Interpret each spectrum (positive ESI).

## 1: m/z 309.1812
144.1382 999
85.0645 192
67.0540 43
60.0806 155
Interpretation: Level 4: C16H24N2O4 | [M+H]+. It comes off at 133 s.
Peak assignments: m/z 144.1382 C8H18NO+ | m/z 85.0645 C5H9O+ | m/z 67.0540 C5H7+ | m/z 60.0806 C3H10N+

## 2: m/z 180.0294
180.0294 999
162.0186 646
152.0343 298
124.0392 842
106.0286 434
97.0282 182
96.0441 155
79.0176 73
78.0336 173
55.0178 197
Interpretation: The ion is C8H6NO4+. It comes off at 139 s.
Peak assignments: m/z 180.0294 precursor | m/z 152.0343 C7H6NO3+ loss of CO | m/z 124.0392 C6H6NO2+ loss of C2O2 | m/z 106.0286 C6H4NO+ loss of C2H2O3 | m/z 97.0282 C5H5O2+ loss of C3HNO2 | m/z 96.0441 C5H6NO+ loss of C3O3 | m/z 79.0176 C5H3O+ | m/z 78.0336 C5H4N+ | m/z 55.0178 C3H3O+

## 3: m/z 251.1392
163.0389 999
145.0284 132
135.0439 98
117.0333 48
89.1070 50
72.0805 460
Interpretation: C13H18N2O3, [M+H]+: Caffeoyl putrescin or an isomer (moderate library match). NCCCCNC(=O)C=Cc1ccc(O)c(O)c1. (Phenylpropanoids and polyketides > Cinnamic acids and derivatives). It comes off at 140 s.
Peak assignments: m/z 163.0389 C9H7O3+ loss of C4H12N2 | m/z 135.0439 C8H7O2+ | m/z 117.0333 C8H5O+ | m/z 89.1070 C4H13N2+ | m/z 72.0805 C4H10N+

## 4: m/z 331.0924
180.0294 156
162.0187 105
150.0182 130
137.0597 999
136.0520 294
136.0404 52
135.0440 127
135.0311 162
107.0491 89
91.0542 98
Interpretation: Ion C16H15N2O6+; neutral C16H14N2O6, RDBE 11; structure open. It comes off at 140 s.
Peak assignments: m/z 180.0294 C8H6NO4+ | m/z 150.0182 C7H4NO3+ | m/z 137.0597 C8H9O2+ | m/z 136.0520 C8H8O2+• | m/z 135.0440 C8H7O2+ | m/z 135.0311 C7H5NO2+• | m/z 107.0491 C7H7O+ | m/z 91.0542 C7H7+

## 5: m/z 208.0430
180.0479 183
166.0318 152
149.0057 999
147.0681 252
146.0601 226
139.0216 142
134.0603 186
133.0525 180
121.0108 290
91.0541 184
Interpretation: The ion is C10H10NO2S+. It comes off at 141 s.
Peak assignments: m/z 180.0479 C9H10NOS+ loss of CO | m/z 166.0318 C8H8NOS+ loss of C2H2O | m/z 149.0057 C8H5OS+ loss of C2H5NO | m/z 147.0681 C9H9NO+• | m/z 146.0601 C9H8NO+ loss of CH2OS | m/z 139.0216 C7H7OS+ loss of C3H3NO | m/z 134.0603 C8H8NO+ loss of C2H2OS | m/z 133.0525 C8H7NO+• | m/z 121.0108 C7H5S+ loss of C3H5NO2 | m/z 91.0541 C7H7+

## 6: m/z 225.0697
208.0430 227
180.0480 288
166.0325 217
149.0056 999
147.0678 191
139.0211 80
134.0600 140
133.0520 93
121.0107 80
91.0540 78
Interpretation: Likely formula C10H12N2O2S ([M+H]+, ion C10H13N2O2S+). It comes off at 141 s.
Candidates for C10H12N2O2S [M+H]+, with the chance of each: NCCc1cc(O)c2c(c1)SCC(=O)N2 (in silico) 0.06 | NCCc1cc(O)c2c(c1)SC(=O)CN2 (in silico) 0.04 | NCCc1ccc(O)c2c1SC(C=O)N2 0.03 | NCCc1ccc(O)c2c1SCC(=O)N2 (in silico) 0.03 | none of these 0.84
Peak assignments: m/z 208.0430 C10H10NO2S+ loss of NH3 | m/z 180.0480 C9H10NOS+ loss of CH3NO | m/z 166.0325 C8H8NOS+ loss of C2H5NO | m/z 149.0056 C8H5OS+ loss of C2H8N2O | m/z 147.0678 C9H9NO+• | m/z 139.0211 C7H7OS+ loss of C3H6N2O | m/z 134.0600 C8H8NO+ loss of C2H5NOS | m/z 121.0107 C7H5S+ | m/z 91.0540 C7H7+

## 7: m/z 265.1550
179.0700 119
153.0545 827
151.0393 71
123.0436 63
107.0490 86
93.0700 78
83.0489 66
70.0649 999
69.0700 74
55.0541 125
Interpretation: Best ion formula, uncertain: C14H21N2O3+. It comes off at 145 s.
Peak assignments: m/z 179.0700 C10H11O3+ loss of C4H10N2 | m/z 153.0545 C8H9O3+ | m/z 151.0393 C8H7O3+ | m/z 123.0436 C7H7O2+ | m/z 107.0490 C7H7O+ | m/z 93.0700 C7H9+ | m/z 83.0489 C5H7O+ | m/z 70.0649 C4H8N+ | m/z 69.0700 C5H9+ | m/z 55.0541 C4H7+

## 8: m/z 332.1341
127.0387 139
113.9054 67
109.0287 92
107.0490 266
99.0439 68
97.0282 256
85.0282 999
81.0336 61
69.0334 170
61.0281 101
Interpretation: The ion is C14H22NO8+. Likely class: Organooxygen compounds. It comes off at 146 s.
Peak assignments: m/z 127.0387 C6H7O3+ | m/z 109.0287 C6H5O2+ | m/z 107.0490 C7H7O+ | m/z 99.0439 C5H7O2+ | m/z 97.0282 C5H5O2+ | m/z 85.0282 C4H5O2+ | m/z 81.0336 C5H5O+ | m/z 69.0334 C4H5O+ | m/z 61.0281 C2H5O2+

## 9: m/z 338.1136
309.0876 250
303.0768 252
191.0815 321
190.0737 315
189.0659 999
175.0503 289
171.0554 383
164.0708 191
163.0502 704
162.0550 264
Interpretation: Likely formula C18H15N3O4 ([M+H]+, ion C18H16N3O4+). It comes off at 147 s.
Peak assignments: m/z 309.0876 C17H13N2O4+ loss of CH3N | m/z 303.0768 C18H11N2O3+ loss of H2O + NH3 | m/z 191.0815 C10H11N2O2+ | m/z 190.0737 C10H10N2O2+• | m/z 189.0659 C10H9N2O2+ | m/z 175.0503 C9H7N2O2+ | m/z 171.0554 C10H7N2O+ | m/z 164.0708 C9H10NO2+ | m/z 163.0502 C8H7N2O2+ | m/z 162.0550 C9H8NO2+

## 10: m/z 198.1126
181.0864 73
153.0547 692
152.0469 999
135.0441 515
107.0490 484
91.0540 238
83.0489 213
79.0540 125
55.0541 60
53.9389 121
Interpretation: The ion is C10H16NO3+. Likely class: Phenols. It comes off at 149 s.
Peak assignments: m/z 181.0864 C10H13O3+ loss of NH3 | m/z 153.0547 C8H9O3+ loss of C2H7N | m/z 152.0469 C8H8O3+• | m/z 135.0441 C8H7O2+ loss of C2H9NO | m/z 107.0490 C7H7O+ loss of C3H9NO2 | m/z 91.0540 C7H7+ | m/z 83.0489 C5H7O+ | m/z 79.0540 C6H7+ | m/z 55.0541 C4H7+

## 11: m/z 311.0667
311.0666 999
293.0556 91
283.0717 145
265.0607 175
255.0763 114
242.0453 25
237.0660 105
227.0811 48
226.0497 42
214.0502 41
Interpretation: Likely formula C16H10N2O5 ([M+H]+, ion C16H11N2O5+). It comes off at 152 s.
Peak assignments: m/z 311.0666 precursor | m/z 293.0556 C16H9N2O4+ loss of H2O | m/z 283.0717 C15H11N2O4+ loss of CO | m/z 265.0607 C15H9N2O3+ loss of CH2O2 | m/z 255.0763 C14H11N2O3+ loss of C2O2 | m/z 242.0453 C13H8NO4+ loss of C3H3NO | m/z 237.0660 C14H9N2O2+ loss of C2H2O3 | m/z 227.0811 C13H11N2O2+ loss of C3O3 | m/z 226.0497 C13H8NO3+ loss of C3H3NO2 | m/z 214.0502 C12H8NO3+ loss of C4H3NO2

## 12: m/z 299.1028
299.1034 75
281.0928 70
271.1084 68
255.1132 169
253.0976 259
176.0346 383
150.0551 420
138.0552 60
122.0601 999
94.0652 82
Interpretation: Likely formula C16H14N2O4 ([M+H]+, ion C16H15N2O4+). It comes off at 154 s.
Peak assignments: m/z 299.1034 precursor | m/z 281.0928 C16H13N2O3+ loss of H2O | m/z 271.1084 C15H15N2O3+ loss of CO | m/z 255.1132 C15H15N2O2+ loss of CO2 | m/z 253.0976 C15H13N2O2+ loss of CH2O2 | m/z 176.0346 C9H6NO3+ | m/z 150.0551 C8H8NO2+ | m/z 138.0552 C7H8NO2+ | m/z 122.0601 C7H8NO+ | m/z 94.0652 C6H8N+

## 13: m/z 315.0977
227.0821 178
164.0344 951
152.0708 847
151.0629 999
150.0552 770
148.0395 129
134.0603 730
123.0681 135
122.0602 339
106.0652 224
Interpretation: Best ion formula, uncertain: C16H15N2O5+. Another ion of the same compound would help confirm this. It comes off at 154 s.
Peak assignments: m/z 227.0821 C13H11N2O2+ loss of C3H4O3 | m/z 164.0344 C8H6NO3+ | m/z 152.0708 C8H10NO2+ | m/z 151.0629 C8H9NO2+• | m/z 150.0552 C8H8NO2+ | m/z 148.0395 C8H6NO2+ | m/z 134.0603 C8H8NO+ | m/z 123.0681 C7H9NO+• | m/z 122.0602 C7H8NO+ | m/z 106.0652 C7H8N+

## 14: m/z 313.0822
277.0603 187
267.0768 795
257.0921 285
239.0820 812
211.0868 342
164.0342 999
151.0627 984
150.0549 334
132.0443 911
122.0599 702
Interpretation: Likely formula C16H12N2O5 ([M+H]+, ion C16H13N2O5+). It comes off at 155 s.
Peak assignments: m/z 277.0603 C16H9N2O3+ loss of 2 H2O | m/z 267.0768 C15H11N2O3+ loss of CH2O2 | m/z 257.0921 C14H13N2O3+ loss of C2O2 | m/z 239.0820 C14H11N2O2+ loss of C2H2O3 | m/z 211.0868 C13H11N2O+ | m/z 164.0342 C8H6NO3+ | m/z 151.0627 C8H9NO2+• | m/z 150.0549 C8H8NO2+ | m/z 132.0443 C8H6NO+ | m/z 122.0599 C7H8NO+

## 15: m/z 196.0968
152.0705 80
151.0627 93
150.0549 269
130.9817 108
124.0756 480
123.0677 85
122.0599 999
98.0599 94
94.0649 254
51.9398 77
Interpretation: The ion is C10H14NO3+. It comes off at 155 s.
Candidates for C10H13NO3 [M+H]+, with the chance of each: 1-ethoxy-6-methyl-1,3-dihydrofuro[3,4-c]pyridin-7-ol, CCOC1OCc2cnc(C)c(O)c21 0.10 | none of these 0.90
Peak assignments: m/z 152.0705 C8H10NO2+ loss of C2H4O | m/z 150.0549 C8H8NO2+ loss of C2H6O | m/z 124.0756 C7H10NO+ loss of C3H4O2 | m/z 122.0599 C7H8NO+ loss of C3H6O2 | m/z 98.0599 C5H8NO+ loss of C5H6O2 | m/z 94.0649 C6H8N+

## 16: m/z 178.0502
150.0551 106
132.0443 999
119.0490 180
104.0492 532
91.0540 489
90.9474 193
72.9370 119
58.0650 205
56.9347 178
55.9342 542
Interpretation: The ion is C9H8NO3+. It comes off at 157 s.
Peak assignments: m/z 150.0551 C8H8NO2+ loss of CO | m/z 132.0443 C8H6NO+ loss of CH2O2 | m/z 119.0490 C8H7O+ loss of CHNO2 | m/z 104.0492 C7H6N+ loss of C2H2O3 | m/z 91.0540 C7H7+ loss of C2HNO3

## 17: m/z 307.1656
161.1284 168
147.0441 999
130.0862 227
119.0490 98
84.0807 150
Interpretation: Likely formula C16H22N2O4 ([M+H]+, ion C16H23N2O4+). It comes off at 161 s.
Peak assignments: m/z 161.1284 C7H17N2O2+ | m/z 147.0441 C9H7O2+ | m/z 130.0862 C6H12NO2+ | m/z 119.0490 C8H7O+ | m/z 84.0807 C5H10N+

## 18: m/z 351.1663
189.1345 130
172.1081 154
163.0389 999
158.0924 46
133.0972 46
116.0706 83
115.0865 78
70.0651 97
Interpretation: Likely formula C16H22N4O5 ([M+H]+, ion C16H23N4O5+). It comes off at 162 s.
Peak assignments: m/z 189.1345 C7H17N4O2+ | m/z 172.1081 C7H14N3O2+ | m/z 163.0389 C9H7O3+ | m/z 158.0924 C6H12N3O2+ | m/z 133.0972 C5H13N2O2+ | m/z 116.0706 C5H10NO2+ | m/z 115.0865 C5H11N2O+ | m/z 70.0651 C4H8N+

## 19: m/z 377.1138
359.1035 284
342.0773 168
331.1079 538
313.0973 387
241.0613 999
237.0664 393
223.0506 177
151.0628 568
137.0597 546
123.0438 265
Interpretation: Best ion formula, uncertain: C21H17N2O5+. It comes off at 164 s.
Peak assignments: m/z 359.1035 C21H15N2O4+ loss of H2O | m/z 331.1079 C20H15N2O3+ loss of CH2O2 | m/z 313.0973 C20H13N2O2+ loss of CH2O2 + H2O | m/z 241.0613 C13H9N2O3+ | m/z 237.0664 C14H9N2O2+ | m/z 223.0506 C13H7N2O2+ | m/z 151.0628 C8H9NO2+• | m/z 137.0597 C8H9O2+ | m/z 123.0438 C7H7O2+

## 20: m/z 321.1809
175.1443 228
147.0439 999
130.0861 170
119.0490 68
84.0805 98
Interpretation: Likely formula C17H24N2O4 ([M+H]+, ion C17H25N2O4+). It comes off at 166 s.
Peak assignments: m/z 175.1443 C8H19N2O2+ | m/z 147.0439 C9H7O2+ | m/z 130.0861 C6H12NO2+ | m/z 119.0490 C8H7O+ | m/z 84.0805 C5H10N+

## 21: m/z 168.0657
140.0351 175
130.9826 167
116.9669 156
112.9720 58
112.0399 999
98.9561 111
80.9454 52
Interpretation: The ion is C8H10NO3+. Another ion of the same compound would help confirm this. It comes off at 166 s.
Peak assignments: m/z 112.0399 C5H6NO2+ loss of C3H4O

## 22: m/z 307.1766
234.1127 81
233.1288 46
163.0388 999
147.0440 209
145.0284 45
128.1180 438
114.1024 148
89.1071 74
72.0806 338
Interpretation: Likely formula C15H22N4O3 ([M+H]+, ion C15H23N4O3+). Likely class: Cinnamic acids and derivatives. It comes off at 166 s.
Candidates for C15H22N4O3 [M+H]+, with the chance of each: CNC(=N)NCCCCNC(=O)C=Cc1ccc(O)c(O)c1 (in silico) 0.15 | none of these 0.85
Peak assignments: m/z 234.1127 C13H16NO3+ loss of C2H7N3 | m/z 233.1288 C13H17N2O2+ loss of C2H6N2O | m/z 163.0388 C9H7O3+ | m/z 147.0440 C9H7O2+ | m/z 145.0284 C9H5O2+ | m/z 128.1180 C6H14N3+ | m/z 114.1024 C5H12N3+ | m/z 89.1071 C4H13N2+ | m/z 72.0806 C4H10N+

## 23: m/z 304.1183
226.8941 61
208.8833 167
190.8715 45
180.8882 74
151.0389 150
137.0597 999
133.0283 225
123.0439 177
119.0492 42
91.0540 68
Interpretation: The ion is C16H18NO5+. It comes off at 167 s.
Peak assignments: m/z 151.0389 C8H7O3+ | m/z 137.0597 C8H9O2+ | m/z 133.0283 C8H5O2+ | m/z 123.0439 C7H7O2+ | m/z 119.0492 C8H7O+ | m/z 91.0540 C7H7+

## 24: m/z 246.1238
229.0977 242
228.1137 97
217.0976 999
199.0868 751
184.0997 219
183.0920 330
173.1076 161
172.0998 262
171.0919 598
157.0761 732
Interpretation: Likely formula C13H15N3O2 ([M+H]+, ion C13H16N3O2+). It comes off at 167 s.
Candidates for C13H15N3O2 [M+H]+, with the chance of each: NCC(C(=O)O)c1ccc2nc(C3CC3)[nH]c2c1 0.48 | NCC(C(=O)O)c1ccc2nc3n(c2c1)CCC3 0.06 | none of these 0.46
Peak assignments: m/z 229.0977 C13H13N2O2+ loss of NH3 | m/z 228.1137 C13H14N3O+ loss of H2O | m/z 217.0976 C12H13N2O2+ loss of CH3N | m/z 199.0868 C12H11N2O+ loss of CH5NO | m/z 184.0997 C12H12N2+• | m/z 183.0920 C12H11N2+ loss of CH5NO2 | m/z 173.1076 C11H13N2+ loss of C2H3NO2 | m/z 172.0998 C11H12N2+• | m/z 171.0919 C11H11N2+ loss of C2H5NO2 | m/z 157.0761 C10H9N2+ loss of C3H7NO2

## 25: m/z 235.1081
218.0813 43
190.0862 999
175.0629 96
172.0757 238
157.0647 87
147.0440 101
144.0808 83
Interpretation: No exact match. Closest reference: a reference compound, NC(=O)CN1CC(c2ccccc2)CC1=O ([M+H]+ 219.1128), shifted by +15.9949 (+O). Formula C12H14N2O3, [M+H]+. The link is tentative. It comes off at 169 s.
Peak assignments: m/z 218.0813 C12H12NO3+ loss of NH3 | m/z 190.0862 C11H12NO2+ loss of CH3NO | m/z 172.0757 C11H10NO+ loss of CH5NO2 | m/z 157.0647 C11H9O+ loss of CH6N2O2

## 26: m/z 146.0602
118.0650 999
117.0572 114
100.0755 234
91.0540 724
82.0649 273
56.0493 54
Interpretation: The ion is C9H8NO+. May be an in-source fragment. It comes off at 171 s.
Peak assignments: m/z 118.0650 C8H8N+ loss of CO | m/z 117.0572 C8H7N+• | m/z 91.0540 C7H7+ loss of C2HNO

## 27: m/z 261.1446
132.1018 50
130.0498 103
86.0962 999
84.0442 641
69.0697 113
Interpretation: Tentative: gamma-Glutamylleucine (C11H20N2O5, [M+H]+), CC(C)CC(N=C(O)CCC(N)C(=O)O)C(=O)O, or a close isomer. It comes off at 173 s.
Peak assignments: m/z 132.1018 C6H14NO2+ | m/z 130.0498 C5H8NO3+ | m/z 86.0962 C5H12N+ | m/z 84.0442 C4H6NO+ | m/z 69.0697 C5H9+

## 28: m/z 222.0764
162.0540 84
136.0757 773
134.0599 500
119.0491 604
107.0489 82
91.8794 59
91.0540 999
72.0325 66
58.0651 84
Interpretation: The ion is C11H12NO4+. It comes off at 175 s.
Peak assignments: m/z 162.0540 C9H8NO2+ loss of C2H4O2 | m/z 136.0757 C8H10NO+ loss of C3H2O3 | m/z 134.0599 C8H8NO+ loss of C3H4O3 | m/z 119.0491 C8H7O+ | m/z 107.0489 C7H7O+ | m/z 91.0540 C7H7+ | m/z 58.0651 C3H8N+

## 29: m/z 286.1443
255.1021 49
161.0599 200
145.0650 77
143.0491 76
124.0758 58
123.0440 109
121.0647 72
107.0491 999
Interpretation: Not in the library, but it fragments like Higenamine (Oc1ccc(CC2NCCc3cc(O)c(O)cc32)cc1) offset by +14.0157 = +CH2. Ion C17H20NO3+, neutral C17H19NO3. Reads as one more CH2 (methylated form or homolog). The link is tentative. It comes off at 176 s.
Peak assignments: m/z 255.1021 C16H15O3+ loss of CH5N | m/z 161.0599 C10H9O2+ | m/z 145.0650 C10H9O+ | m/z 143.0491 C10H7O+ | m/z 123.0440 C7H7O2+ | m/z 121.0647 C8H9O+ | m/z 107.0491 C7H7O+

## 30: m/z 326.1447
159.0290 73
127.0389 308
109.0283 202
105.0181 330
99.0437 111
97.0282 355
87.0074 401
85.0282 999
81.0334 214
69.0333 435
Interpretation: The ion is C12H24NO9+. Likely class: Organooxygen compounds. It comes off at 176 s.
Peak assignments: m/z 159.0290 C6H7O5+ | m/z 127.0389 C6H7O3+ | m/z 109.0283 C6H5O2+ | m/z 105.0181 C3H5O4+ | m/z 99.0437 C5H7O2+ | m/z 97.0282 C5H5O2+ | m/z 87.0074 C3H3O3+ | m/z 85.0282 C4H5O2+ | m/z 81.0334 C5H5O+ | m/z 69.0333 C4H5O+

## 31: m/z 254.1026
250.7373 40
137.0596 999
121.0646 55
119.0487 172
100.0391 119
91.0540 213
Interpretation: The ion is C12H16NO5+. Likely class: Phenols. It comes off at 183 s.
Peak assignments: m/z 137.0596 C8H9O2+ | m/z 121.0646 C8H9O+ | m/z 119.0487 C8H7O+ | m/z 100.0391 C4H6NO2+ | m/z 91.0540 C7H7+

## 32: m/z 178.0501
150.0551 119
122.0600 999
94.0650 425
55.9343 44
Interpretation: The ion is C9H8NO3+. It comes off at 186 s.
Peak assignments: m/z 150.0551 C8H8NO2+ loss of CO | m/z 122.0600 C7H8NO+ loss of C2O2 | m/z 94.0650 C6H8N+ loss of C3O3

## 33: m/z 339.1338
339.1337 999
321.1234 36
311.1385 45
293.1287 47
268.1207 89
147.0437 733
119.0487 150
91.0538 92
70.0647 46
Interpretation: The ion is C19H19N2O4+. It comes off at 190 s.
Candidates for C19H18N2O4 [M+H]+, with the chance of each: O=C(C=Cc1ccc(O)cc1)NCNC(=O)C=Cc1ccc(O)cc1 0.22 | none of these 0.78
Peak assignments: m/z 339.1337 precursor | m/z 321.1234 C19H17N2O3+ loss of H2O | m/z 311.1385 C18H19N2O3+ loss of CO | m/z 293.1287 C18H17N2O2+ loss of CH2O2 | m/z 268.1207 C16H16N2O2+• | m/z 147.0437 C9H7O2+ | m/z 119.0487 C8H7O+ | m/z 91.0538 C7H7+ | m/z 70.0647 C4H8N+

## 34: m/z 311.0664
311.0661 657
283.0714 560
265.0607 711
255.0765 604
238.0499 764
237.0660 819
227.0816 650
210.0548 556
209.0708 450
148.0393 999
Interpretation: Likely formula C16H10N2O5 ([M+H]+, ion C16H11N2O5+). It comes off at 192 s.
Peak assignments: m/z 311.0661 precursor | m/z 283.0714 C15H11N2O4+ loss of CO | m/z 265.0607 C15H9N2O3+ loss of CH2O2 | m/z 255.0765 C14H11N2O3+ loss of C2O2 | m/z 238.0499 C14H8NO3+ loss of C2H3NO2 | m/z 237.0660 C14H9N2O2+ loss of C2H2O3 | m/z 227.0816 C13H11N2O2+ loss of C3O3 | m/z 210.0548 C13H8NO2+ | m/z 209.0708 C13H9N2O+ | m/z 148.0393 C8H6NO2+

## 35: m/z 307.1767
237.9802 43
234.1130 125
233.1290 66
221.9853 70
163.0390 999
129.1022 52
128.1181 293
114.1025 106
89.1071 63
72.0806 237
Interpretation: Likely formula C15H22N4O3 ([M+H]+, ion C15H23N4O3+). Likely class: Cinnamic acids and derivatives. It comes off at 193 s.
Candidates for C15H22N4O3 [M+H]+, with the chance of each: CNC(=N)NCCCCNC(=O)C=Cc1ccc(O)c(O)c1 (in silico) 0.15 | none of these 0.85
Peak assignments: m/z 234.1130 C13H16NO3+ loss of C2H7N3 | m/z 233.1290 C13H17N2O2+ loss of C2H6N2O | m/z 163.0390 C9H7O3+ | m/z 129.1022 C6H13N2O+ | m/z 128.1181 C6H14N3+ | m/z 114.1025 C5H12N3+ | m/z 89.1071 C4H13N2+ | m/z 72.0806 C4H10N+

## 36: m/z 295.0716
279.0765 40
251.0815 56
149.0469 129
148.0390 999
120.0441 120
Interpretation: Best ion formula, uncertain: C16H11N2O4+. It comes off at 193 s.
Peak assignments: m/z 251.0815 C15H11N2O2+ loss of CO2 | m/z 149.0469 C8H7NO2+• | m/z 148.0390 C8H6NO2+ | m/z 120.0441 C7H6NO+

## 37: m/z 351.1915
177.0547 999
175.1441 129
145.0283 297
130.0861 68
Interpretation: Likely formula C18H26N2O5 ([M+H]+, ion C18H27N2O5+). It comes off at 194 s.
Peak assignments: m/z 177.0547 C10H9O3+ | m/z 175.1441 C8H19N2O2+ | m/z 145.0283 C9H5O2+ | m/z 130.0861 C6H12NO2+

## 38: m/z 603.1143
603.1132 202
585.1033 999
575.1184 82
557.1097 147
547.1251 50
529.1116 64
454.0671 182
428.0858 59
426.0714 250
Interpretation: Formula C22H16F2N10O9 ([M+H]+), rings plus double bonds: 19. No structure assigned. It comes off at 194 s.
Peak assignments: m/z 603.1132 precursor | m/z 585.1033 C22H15F2N10O8+ loss of H2O | m/z 575.1184 C21H17F2N10O8+ loss of CO | m/z 557.1097 C21H15F2N10O7+ loss of CH2O2 | m/z 547.1251 C20H17F2N10O7+ loss of C2O2 | m/z 529.1116 C20H15F2N10O6+ loss of C2H2O3

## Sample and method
Organism: Piper
Acquired on: Orbitrap ID-X
Study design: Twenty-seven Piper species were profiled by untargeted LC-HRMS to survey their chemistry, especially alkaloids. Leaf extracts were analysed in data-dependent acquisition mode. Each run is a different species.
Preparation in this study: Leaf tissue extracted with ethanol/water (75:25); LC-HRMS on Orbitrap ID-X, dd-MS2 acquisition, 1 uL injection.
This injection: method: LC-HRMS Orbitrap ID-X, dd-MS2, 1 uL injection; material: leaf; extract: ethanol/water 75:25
Title: Piper Plants LC-HRMS Screening
Accession: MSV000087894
